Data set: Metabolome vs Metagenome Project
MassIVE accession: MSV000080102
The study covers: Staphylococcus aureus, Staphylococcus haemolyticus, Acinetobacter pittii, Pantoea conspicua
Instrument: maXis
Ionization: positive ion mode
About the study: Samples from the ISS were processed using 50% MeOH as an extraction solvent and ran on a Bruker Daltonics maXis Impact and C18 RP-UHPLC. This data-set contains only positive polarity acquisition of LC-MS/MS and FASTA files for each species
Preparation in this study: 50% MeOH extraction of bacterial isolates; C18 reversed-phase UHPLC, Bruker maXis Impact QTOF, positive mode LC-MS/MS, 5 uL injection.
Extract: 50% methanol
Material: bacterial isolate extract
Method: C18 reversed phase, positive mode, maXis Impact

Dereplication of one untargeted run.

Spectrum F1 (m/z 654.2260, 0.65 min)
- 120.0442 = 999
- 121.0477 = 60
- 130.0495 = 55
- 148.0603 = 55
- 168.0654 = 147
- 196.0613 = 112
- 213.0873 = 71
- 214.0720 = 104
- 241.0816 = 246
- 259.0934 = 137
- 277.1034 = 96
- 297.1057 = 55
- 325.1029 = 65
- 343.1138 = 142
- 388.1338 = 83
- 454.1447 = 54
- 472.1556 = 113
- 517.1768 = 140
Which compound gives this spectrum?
Ion C27H36N5O14+, likely [M+H]+ of C27H35N5O14; structure open. (p = 0.92).
Peak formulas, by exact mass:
517.1768 C20H29N4O12+ loss of C7H7NO2
472.1556 C19H26N3O11+ loss of C8H10N2O3
454.1447 C19H24N3O10+
388.1338 C15H22N3O9+
343.1138 C14H19N2O8+
325.1029 C14H17N2O7+
277.1034 C10H17N2O7+
259.0934 C10H15N2O6+
241.0816 C10H13N2O5+
213.0873 C9H13N2O4+
168.0654 C8H10NO3+
148.0603 C5H10NO4+
130.0495 C5H8NO3+
120.0442 C7H6NO+
Ranked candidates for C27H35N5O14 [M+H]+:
22% Nc1ccc(C(=O)NC(CCC(=O)NC(CCC(=O)NC(CCC(=O)NC(CCC(=O)O)C(=O)O)C(=O)O)C(=O)O)C(=O)O)cc1 (in silico)
78% none of these

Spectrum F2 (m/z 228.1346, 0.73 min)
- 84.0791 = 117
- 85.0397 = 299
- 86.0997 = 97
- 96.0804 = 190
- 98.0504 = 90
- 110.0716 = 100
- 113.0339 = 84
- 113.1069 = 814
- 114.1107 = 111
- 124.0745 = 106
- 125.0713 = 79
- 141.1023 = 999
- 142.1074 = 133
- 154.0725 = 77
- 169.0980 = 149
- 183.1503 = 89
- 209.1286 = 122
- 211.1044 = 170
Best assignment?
Ion C10H18N3O3+, likely [M+H]+ of C10H17N3O3; structure open. (p = 0.91).
Peak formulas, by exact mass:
169.0980 C8H13N2O2+ loss of C2H5NO
141.1023 C7H13N2O+ loss of C3H5NO2
125.0713 C6H9N2O+ loss of C4H9NO2
124.0745 C7H10NO+ loss of C3H8N2O2
113.1069 C6H13N2+ loss of C4H5NO3
113.0339 C4H5N2O2+ loss of C6H13NO
110.0716 C5H8N3+ loss of C5H10O3
96.0804 C6H10N+ loss of C4H8N2O3
85.0397 C3H5N2O+ loss of C7H13NO2
Ranked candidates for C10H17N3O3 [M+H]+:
38% Cordycedipeptide A, CCC(C)C1NC(=O)C(CC(N)=O)NC1=O
18% CC(C)CC1NC(=O)C(CC(N)=O)NC1=O
44% none of these

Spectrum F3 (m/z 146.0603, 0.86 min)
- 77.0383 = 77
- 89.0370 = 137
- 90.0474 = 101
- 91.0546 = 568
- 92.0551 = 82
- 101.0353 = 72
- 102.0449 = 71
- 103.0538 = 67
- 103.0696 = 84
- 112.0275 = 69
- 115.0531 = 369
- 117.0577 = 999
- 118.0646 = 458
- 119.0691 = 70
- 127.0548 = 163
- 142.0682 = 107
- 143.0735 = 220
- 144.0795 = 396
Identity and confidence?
The ion is C9H8NO+. Class: Indoles and derivatives. (p = 1.00).
Peak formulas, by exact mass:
118.0646 C8H8N+ loss of CO
117.0577 C8H7N+•
103.0538 C8H7+ loss of HNCO
91.0546 C7H7+ loss of C2HNO
77.0383 C6H5+ loss of C3H3NO

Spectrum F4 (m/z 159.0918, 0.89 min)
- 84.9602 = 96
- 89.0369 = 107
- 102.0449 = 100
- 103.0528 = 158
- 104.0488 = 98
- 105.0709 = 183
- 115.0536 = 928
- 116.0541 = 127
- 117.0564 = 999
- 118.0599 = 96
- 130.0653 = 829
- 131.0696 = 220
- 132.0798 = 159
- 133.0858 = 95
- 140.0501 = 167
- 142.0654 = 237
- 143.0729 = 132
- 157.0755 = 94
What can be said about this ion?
Ion C10H11N2+, likely [M+H]+ of C10H10N2; structure open. (p = 0.91).
Peak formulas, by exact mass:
143.0729 C10H9N+•
142.0654 C10H8N+ loss of NH3
132.0798 C9H10N+ loss of HCN
130.0653 C9H8N+ loss of CH3N
117.0564 C8H7N+•
115.0536 C9H7+ loss of CH4N2
104.0488 C7H6N+ loss of C3H5N
Ranked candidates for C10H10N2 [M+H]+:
39% 1,2,3,4-tetrahydropyrrolo[2,3-b]indole, c1ccc2c3c([nH]c2c1)NCC3
10% 3-(aziridin-2-yl)-1H-indole, c1ccc2c(C3CN3)c[nH]c2c1
6% 2-(1H-indol-3-yl)ethanimine, N=CCc1c[nH]c2ccccc12
45% none of these

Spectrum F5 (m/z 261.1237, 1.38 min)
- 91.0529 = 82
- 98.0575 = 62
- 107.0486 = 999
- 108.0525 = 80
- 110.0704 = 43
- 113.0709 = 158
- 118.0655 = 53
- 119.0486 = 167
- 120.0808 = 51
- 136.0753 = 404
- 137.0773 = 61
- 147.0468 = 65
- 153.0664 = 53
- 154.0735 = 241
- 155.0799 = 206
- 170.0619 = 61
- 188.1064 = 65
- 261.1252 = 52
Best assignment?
Formula C14H16N2O3, ion [M+H]+. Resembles cyclo(tyrosyl-prolyl) (O=C1C(Cc2ccc(O)cc2)N=C(O)C2CCCN12) but not peak for peak; possibly an isomer.
Peak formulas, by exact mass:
261.1252 C14H17N2O3+ (precursor)
188.1064 C12H14NO+ loss of C2H3NO2
154.0735 C7H10N2O2+•
153.0664 C7H9N2O2+ loss of C7H8O
136.0753 C8H10NO+ loss of C6H7NO2
119.0486 C8H7O+ loss of C6H10N2O2
118.0655 C8H8N+ loss of C6H9NO3
113.0709 C5H9N2O+ loss of C9H8O2
107.0486 C7H7O+ loss of C7H10N2O2

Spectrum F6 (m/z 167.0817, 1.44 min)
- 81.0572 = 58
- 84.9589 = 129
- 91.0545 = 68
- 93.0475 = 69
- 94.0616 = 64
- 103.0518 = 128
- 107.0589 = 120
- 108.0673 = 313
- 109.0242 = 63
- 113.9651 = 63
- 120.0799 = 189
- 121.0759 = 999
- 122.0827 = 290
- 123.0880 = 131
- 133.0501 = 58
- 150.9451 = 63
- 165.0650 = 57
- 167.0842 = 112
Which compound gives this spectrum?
Ion C8H11N2O2+, likely [M+H]+ of C8H10N2O2; structure open. (p = 0.98).
Peak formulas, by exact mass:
122.0827 C7H10N2+•
121.0759 C7H9N2+ loss of CH2O2
108.0673 C6H8N2+•
91.0545 C7H7+ loss of CH4N2O2

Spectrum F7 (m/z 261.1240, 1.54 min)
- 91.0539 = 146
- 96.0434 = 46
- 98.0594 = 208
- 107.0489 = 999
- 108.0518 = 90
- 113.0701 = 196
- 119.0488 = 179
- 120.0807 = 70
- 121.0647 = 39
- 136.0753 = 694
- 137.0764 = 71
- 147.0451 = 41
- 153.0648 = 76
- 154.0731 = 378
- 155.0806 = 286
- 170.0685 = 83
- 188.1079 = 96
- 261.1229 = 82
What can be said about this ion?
[M+H]+ of cyclo(tyrosyl-prolyl) (C14H16N2O3); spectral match. c1(O)ccc(CC2N=C(O)C3CCCN3C2=O)cc1.
Peak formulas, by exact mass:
261.1229 C14H17N2O3+ (precursor)
188.1079 C12H14NO+ loss of C2H3NO2
155.0806 C7H11N2O2+ from *C1N=C(O)C2CCCN2C1=O
154.0731 C7H10N2O2+•
153.0648 C7H9N2O2+ from *C1N=C(O)C2CCCN2C1=O
136.0753 C8H10NO+ tyrosine immonium
121.0647 C8H9O+ loss of C6H8N2O2
119.0488 C8H7O+ loss of C6H10N2O2
113.0701 C5H9N2O+ loss of C9H8O2
107.0489 C7H7O+ hydroxybenzyl
98.0594 C5H8NO+ loss of C9H9NO2
96.0434 C5H6NO+ loss of C9H11NO2
91.0539 C7H7+ benzyl/tropylium

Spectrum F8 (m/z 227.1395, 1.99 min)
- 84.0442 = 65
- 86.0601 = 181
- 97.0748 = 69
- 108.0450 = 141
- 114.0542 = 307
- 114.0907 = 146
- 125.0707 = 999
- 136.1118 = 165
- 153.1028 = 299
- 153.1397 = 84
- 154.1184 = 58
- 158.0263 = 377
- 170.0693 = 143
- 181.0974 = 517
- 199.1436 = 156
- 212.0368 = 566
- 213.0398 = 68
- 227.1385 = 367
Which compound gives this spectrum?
Ion C11H19N2O3+, likely [M+H]+ of C11H18N2O3; structure open. (p = 0.96).
Peak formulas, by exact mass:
227.1385 C11H19N2O3+ (precursor)
199.1436 C10H19N2O2+ loss of CO
181.0974 C9H13N2O2+ loss of C2H6O
170.0693 C7H10N2O3+•
153.1028 C8H13N2O+ loss of C3H6O2
136.1118 C9H14N+ loss of C2H5NO3
125.0707 C6H9N2O+ loss of C5H10O2
114.0907 C6H12NO+ loss of C5H7NO2
114.0542 C5H8NO2+ loss of C6H11NO
108.0450 C6H6NO+ loss of C5H13NO2
86.0601 C4H8NO+ loss of C7H11NO2
84.0442 C4H6NO+ loss of C7H13NO2

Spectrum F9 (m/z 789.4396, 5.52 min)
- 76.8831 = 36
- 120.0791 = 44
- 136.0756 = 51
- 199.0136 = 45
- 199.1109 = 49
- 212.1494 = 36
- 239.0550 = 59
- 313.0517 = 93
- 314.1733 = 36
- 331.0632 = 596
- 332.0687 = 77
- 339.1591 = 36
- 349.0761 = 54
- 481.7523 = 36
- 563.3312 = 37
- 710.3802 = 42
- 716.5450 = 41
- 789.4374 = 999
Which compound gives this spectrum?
The ion is C41H66NaO13+. (p = 0.95).
Peak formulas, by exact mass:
789.4374 C41H66NaO13+ (precursor)
563.3312 C33H48NaO6+
349.0761 C13H17O11+
339.1591 C21H23O4+
331.0632 C11H16NaO10+
313.0517 C11H14NaO9+
239.0550 C11H11O6+
199.1109 C14H15O+

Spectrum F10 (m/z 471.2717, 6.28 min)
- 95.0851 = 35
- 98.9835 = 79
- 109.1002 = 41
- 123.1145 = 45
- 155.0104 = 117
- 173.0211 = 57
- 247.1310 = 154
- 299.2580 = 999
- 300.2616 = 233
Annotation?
[M+H]+ of LPG 15:0, C21H43O9P. (p = 0.94).
Peak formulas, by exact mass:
299.2580 C18H35O3+ loss of C3H9O6P
247.1310 C15H19O3+
173.0211 C3H10O6P+
155.0104 C3H8O5P+
109.1002 C8H13+
98.9835 H4O4P+

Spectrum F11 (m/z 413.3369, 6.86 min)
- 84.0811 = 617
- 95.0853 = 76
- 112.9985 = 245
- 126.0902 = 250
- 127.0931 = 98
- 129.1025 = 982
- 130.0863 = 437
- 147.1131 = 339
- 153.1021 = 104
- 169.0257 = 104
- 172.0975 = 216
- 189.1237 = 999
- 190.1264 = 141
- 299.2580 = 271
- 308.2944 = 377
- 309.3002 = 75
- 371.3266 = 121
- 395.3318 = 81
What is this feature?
Ion C23H45N2O4+, likely [M+H]+ of C23H44N2O4; structure open. (p = 0.98).
Peak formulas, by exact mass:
371.3266 C21H43N2O3+ loss of C2H2O
308.2944 C20H38NO+ loss of C3H7NO3
299.2580 C18H35O3+ loss of C5H10N2O
189.1237 C8H17N2O3+
172.0975 C8H14NO3+
153.1021 C8H13N2O+
147.1131 C6H15N2O2+
130.0863 C6H12NO2+
129.1025 C6H13N2O+
126.0902 C7H12NO+
112.9985 C3HN2O3+
95.0853 C7H11+
84.0811 C5H10N+
Ranked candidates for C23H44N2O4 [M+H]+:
13% CCCCCCCCCCCCCCC(=O)NCCCCC(NC(C)=O)C(=O)O (in silico)
87% none of these

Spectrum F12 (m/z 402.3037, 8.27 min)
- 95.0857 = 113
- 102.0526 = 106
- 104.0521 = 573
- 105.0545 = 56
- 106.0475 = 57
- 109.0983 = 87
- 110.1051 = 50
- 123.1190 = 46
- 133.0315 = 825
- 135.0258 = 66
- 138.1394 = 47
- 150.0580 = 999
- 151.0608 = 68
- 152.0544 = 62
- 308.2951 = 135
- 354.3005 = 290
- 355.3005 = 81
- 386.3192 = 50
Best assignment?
Ion C22H44NO3S+, likely [M+H]+ of C22H43NO3S; structure open. (p = 0.97).
Peak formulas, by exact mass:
354.3005 C21H40NO3+ loss of CH4S
308.2951 C20H38NO+ loss of C2H6O2S
150.0580 C5H12NO2S+
135.0258 C8H7S+
133.0315 C5H9O2S+
104.0521 C4H10NS+
95.0857 C7H11+
